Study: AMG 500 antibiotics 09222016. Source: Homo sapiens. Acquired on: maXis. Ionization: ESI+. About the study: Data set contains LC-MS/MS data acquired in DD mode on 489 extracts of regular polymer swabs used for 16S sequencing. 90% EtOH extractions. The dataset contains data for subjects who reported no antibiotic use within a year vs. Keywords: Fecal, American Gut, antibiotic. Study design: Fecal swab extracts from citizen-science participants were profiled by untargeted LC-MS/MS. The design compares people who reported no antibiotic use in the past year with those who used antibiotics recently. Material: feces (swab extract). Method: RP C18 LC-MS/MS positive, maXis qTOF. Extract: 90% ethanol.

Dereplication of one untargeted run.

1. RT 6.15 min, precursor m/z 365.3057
95.086 100 C7H11+
81.070 77 C6H9+
121.101 73 C9H13+
109.101 70 C8H13+
305.282 48 C21H37O+ (loss of C2H4O2)
135.117 47 C10H15+
93.069 30 C7H9+
287.276 28
107.086 27 C8H11+
79.054 26 C6H7+
205.195 21 C15H25+
83.085 21 C6H11+
123.117 21 C9H15+
133.100 20 C10H13+
Composition C23H41O3+; not identified further.

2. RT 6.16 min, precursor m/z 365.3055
81.070 100 C6H9+
95.086 98 C7H11+
121.101 81 C9H13+
109.102 47 C8H13+
135.117 47 C10H15+
305.285 43 C21H37O+ (loss of C2H4O2)
93.070 40 C7H9+
83.086 40 C6H11+
133.102 37
107.087 35 C8H11+
287.274 31 C21H35+ (loss of C2H6O3)
79.054 30 C6H7+
123.117 25 C9H15+
97.102 23
Composition C23H41O3+; not identified further.

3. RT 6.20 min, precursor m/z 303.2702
81.034 100 C5H5O+
303.271 43 precursor
95.086 40 C7H11+
81.070 40 C6H9+
83.085 35 C6H11+
91.054 34 C7H7+
79.056 33
95.049 28 C6H7O+
93.070 27 C7H9+
97.064 20 C6H9O+
119.086 19 C9H11+
97.102 18 C7H13+
149.132 17 C11H17+
111.120 16
Composition C21H35O+; not identified further.
Candidates for C21H34O [M+H]+, with the chance of each: 2-[(8Z,11Z)-heptadeca-8,11-dienyl]furan, CCCCCC=CCC=CCCCCCCCc1ccco1 (0.11); none of these (0.89)

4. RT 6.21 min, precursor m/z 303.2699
81.033 100 C5H5O+
303.270 48 precursor
95.086 39 C7H11+
81.070 38 C6H9+
121.101 32 C9H13+
119.087 30 C9H11+
83.086 28 C6H11+
93.070 23 C7H9+
109.101 18 C8H13+
123.081 17 C8H11O+
145.101 17 C11H13+
107.086 17 C8H11+
173.133 16 C13H17+
285.258 16 C21H33+ (loss of H2O)
Composition C21H35O+; not identified further.
Candidates for C21H34O [M+H]+, with the chance of each: 2-[(8Z,11Z)-heptadeca-8,11-dienyl]furan, CCCCCC=CCC=CCCCCCCCc1ccco1 (0.11); none of these (0.89)

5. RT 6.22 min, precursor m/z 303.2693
81.034 100 C5H5O+
303.269 53 precursor
95.085 46 C7H11+
83.086 35 C6H11+
81.070 34 C6H9+
121.102 28 C9H13+
109.101 27 C8H13+
119.085 25 C9H11+
93.070 24 C7H9+
123.081 23 C8H11O+
107.085 22 C8H11+
79.055 20 C6H7+
131.086 18 C10H11+
97.101 18 C7H13+
Composition C21H35O+; not identified further.
Candidates for C21H34O [M+H]+, with the chance of each: 2-[(8Z,11Z)-heptadeca-8,11-dienyl]furan, CCCCCC=CCC=CCCCCCCCc1ccco1 (0.11); none of these (0.89)

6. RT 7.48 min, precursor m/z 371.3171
129.055 100 C6H9O3+
147.066 53 C6H11O4+
101.060 43 C5H9O2+
111.045 27 C6H7O2+
83.049 9 C5H7O+
130.058 8
113.135 4
112.049 3
148.068 3
241.180 2 C14H25O3+
102.065 2
Formula C22H42O4, ion [M+H]+. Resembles Di(2-ethylhexyl) adipate (CCCCC(CC)COC(=O)CCCCC(=O)OCC(CC)CCCC) but not peak for peak; possibly an isomer.

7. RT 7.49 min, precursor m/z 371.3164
129.055 100 C6H9O3+
147.065 52 C6H11O4+
101.060 36 C5H9O2+
111.044 26 C6H7O2+
130.057 8
83.049 6 C5H7O+
148.069 4
113.132 4
102.063 3
241.180 2 C14H25O3+
112.047 2
259.190 1 C14H27O4+
Formula C22H42O4, ion [M+H]+. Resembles Di(2-ethylhexyl) adipate (CCCCC(CC)COC(=O)CCCCC(=O)OCC(CC)CCCC) but not peak for peak; possibly an isomer.

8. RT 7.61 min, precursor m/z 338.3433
338.343 100 precursor
321.317 24 C22H41O+ (loss of NH3)
303.305 16 C22H39+ (loss of H2O + NH3)
97.101 14 C7H13+
83.086 12 C6H11+
111.117 10 C8H15+
322.319 10
114.092 7 C6H12NO+
128.107 7 C7H14NO+
95.086 7 C7H11+
135.118 6 C10H15+
81.070 5 C6H9+
121.100 5 C9H13+
107.086 4 C8H11+
C22H43NO, seen as [M+H]+: FA 22:1 amide.

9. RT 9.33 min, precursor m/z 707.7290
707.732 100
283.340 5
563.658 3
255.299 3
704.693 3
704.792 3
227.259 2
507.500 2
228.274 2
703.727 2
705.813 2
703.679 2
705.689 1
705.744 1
Unknown.

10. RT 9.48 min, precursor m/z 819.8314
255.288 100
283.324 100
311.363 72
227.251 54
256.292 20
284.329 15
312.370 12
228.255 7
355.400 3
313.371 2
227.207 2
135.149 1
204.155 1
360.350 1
Unassigned.

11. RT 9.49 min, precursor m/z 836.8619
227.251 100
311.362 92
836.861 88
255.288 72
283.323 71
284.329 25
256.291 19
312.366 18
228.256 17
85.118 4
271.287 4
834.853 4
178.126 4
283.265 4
No confident match or formula.

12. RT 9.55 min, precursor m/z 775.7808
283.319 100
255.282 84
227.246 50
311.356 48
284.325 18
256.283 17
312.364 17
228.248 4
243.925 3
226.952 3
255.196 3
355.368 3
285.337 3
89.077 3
Unassigned.

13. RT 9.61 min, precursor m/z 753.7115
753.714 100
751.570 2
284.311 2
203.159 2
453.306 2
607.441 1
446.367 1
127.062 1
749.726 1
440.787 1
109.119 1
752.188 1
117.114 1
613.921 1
No annotation.

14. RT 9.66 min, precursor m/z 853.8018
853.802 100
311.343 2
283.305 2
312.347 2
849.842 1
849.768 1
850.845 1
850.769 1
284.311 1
Unassigned.

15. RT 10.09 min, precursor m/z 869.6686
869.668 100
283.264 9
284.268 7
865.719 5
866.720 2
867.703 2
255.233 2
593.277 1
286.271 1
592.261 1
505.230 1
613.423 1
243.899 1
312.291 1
No confident match or formula.

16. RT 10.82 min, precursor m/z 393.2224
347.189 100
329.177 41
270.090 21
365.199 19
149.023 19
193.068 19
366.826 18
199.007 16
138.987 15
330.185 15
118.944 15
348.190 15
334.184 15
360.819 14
No confident match or formula.

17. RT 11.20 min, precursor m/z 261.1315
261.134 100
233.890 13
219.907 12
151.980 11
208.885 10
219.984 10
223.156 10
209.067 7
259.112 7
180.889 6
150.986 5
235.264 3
No confident match or formula.

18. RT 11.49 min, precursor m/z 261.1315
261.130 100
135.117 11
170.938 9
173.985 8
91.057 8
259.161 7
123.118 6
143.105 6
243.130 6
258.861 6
No confident match or formula.

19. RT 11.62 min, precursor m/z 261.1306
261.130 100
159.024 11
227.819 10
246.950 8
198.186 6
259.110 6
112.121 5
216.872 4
No annotation.

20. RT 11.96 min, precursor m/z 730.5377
589.519 100 C38H69O4+
590.521 27
184.077 14 C12H10NO+
591.535 12 C38H71O4+
727.627 7
727.479 7
313.214 6
97.102 6
294.278 6 C19H36NO+
125.097 5 C8H13O+
173.137 5
352.287 5
109.100 5 C8H13+
313.277 5
Composition C40H77NO8P+; not identified further. Likely class: Glycerophospholipids.

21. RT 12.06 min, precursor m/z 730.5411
589.520 100 C38H69O4+
590.521 33
109.102 12 C8H13+
591.521 11
184.077 9 C12H10NO+
313.277 9
137.137 8
181.161 8
81.071 7
97.098 6
144.106 6
325.277 6
657.890 6
283.260 5
Composition C40H77NO8P+; not identified further.

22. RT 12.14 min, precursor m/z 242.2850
242.285 100 precursor
85.101 18 C6H13+
86.946 5
225.902 4
Composition C16H36N+; not identified further. Likely class: Organonitrogen compounds.
